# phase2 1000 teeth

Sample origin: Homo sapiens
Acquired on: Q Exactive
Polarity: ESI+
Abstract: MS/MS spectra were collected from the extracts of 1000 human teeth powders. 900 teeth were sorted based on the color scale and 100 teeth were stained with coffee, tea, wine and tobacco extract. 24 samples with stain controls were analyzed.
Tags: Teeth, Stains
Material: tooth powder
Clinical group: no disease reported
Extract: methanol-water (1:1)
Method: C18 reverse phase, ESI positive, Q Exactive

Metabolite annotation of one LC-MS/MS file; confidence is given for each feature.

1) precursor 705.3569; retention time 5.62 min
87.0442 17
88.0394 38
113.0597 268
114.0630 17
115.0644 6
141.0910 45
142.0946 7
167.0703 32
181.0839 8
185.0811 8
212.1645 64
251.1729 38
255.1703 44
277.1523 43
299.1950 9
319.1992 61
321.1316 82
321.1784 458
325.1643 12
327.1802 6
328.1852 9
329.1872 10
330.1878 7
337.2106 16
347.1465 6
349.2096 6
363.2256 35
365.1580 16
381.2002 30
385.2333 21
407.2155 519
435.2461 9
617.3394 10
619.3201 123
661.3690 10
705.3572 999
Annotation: Unassigned.

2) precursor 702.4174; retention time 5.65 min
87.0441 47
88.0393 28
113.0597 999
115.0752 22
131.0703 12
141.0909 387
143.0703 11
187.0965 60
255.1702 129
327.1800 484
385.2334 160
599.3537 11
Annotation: Unassigned.

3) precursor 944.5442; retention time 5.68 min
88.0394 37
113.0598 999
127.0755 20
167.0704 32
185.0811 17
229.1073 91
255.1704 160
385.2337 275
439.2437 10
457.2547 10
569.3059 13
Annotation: Unknown.
